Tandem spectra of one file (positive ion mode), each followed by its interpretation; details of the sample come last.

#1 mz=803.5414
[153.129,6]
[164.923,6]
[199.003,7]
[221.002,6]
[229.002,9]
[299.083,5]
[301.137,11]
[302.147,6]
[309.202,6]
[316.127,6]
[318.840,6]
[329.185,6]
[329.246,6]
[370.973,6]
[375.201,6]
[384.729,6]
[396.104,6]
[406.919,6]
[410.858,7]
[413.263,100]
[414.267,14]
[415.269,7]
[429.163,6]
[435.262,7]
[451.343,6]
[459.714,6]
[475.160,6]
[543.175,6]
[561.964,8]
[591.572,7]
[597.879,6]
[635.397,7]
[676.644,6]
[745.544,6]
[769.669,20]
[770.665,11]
The ion is C48H76NaO8+. Likely class: Steroids and steroid derivatives. Estimated probability 0.91. Elutes at 561 s.
Peaks:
745.544: C48H73O6+ (loss of H3NaO2)
635.397: C39H55O7+
451.343: C27H47O5+
413.263: C24H38NaO4+
375.201: C18H31O8+
309.202: C16H30NaO4+

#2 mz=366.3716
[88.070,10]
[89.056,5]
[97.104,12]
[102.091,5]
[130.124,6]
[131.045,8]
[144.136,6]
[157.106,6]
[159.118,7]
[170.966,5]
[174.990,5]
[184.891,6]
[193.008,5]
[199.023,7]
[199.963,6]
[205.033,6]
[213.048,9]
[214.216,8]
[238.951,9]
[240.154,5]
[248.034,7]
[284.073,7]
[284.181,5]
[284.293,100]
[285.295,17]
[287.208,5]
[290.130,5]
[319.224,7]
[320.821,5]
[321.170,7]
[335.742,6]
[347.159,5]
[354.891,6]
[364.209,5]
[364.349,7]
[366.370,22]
The ion is C24H48NO+. Estimated probability 0.93. Elutes at 592 s.
Peaks:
366.370: precursor
284.293: C18H38NO+ (loss of C6H10)
214.216: C13H28NO+
102.091: C5H12NO+

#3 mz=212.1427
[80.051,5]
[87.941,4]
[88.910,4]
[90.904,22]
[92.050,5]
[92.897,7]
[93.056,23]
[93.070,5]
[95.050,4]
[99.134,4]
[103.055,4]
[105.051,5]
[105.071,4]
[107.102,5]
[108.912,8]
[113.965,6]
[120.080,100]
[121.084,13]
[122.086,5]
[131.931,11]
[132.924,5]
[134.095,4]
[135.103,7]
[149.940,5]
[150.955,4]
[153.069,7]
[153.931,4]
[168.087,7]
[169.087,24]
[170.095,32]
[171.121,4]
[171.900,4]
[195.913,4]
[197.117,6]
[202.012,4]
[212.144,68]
C15H18N+; most likely C15H17N as [M+H]+. No structure assigned. Estimated probability 0.92. Elutes at 425 s.
Peaks:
212.144: precursor
170.095: C12H12N+ (loss of C3H6)
153.069: C12H9+ (loss of C3H9N)
120.080: C8H10N+ (loss of C7H8)
103.055: C8H7+
93.070: C7H9+
92.050: C6H6N+

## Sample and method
Acquired on: maXis
Study design: A mixture of 137 standards at equimolar concentration was serially diluted 1:10 from 10 uM to 100 pM to build a calibration curve. Each sample was injected three times in positive mode, with blanks and solvent washes between runs.
Material: 137 standards mixture
Method: maXis, positive mode
Run type: standard
Dose: 100pM
Title: 137 Standards maXis No Background Positive
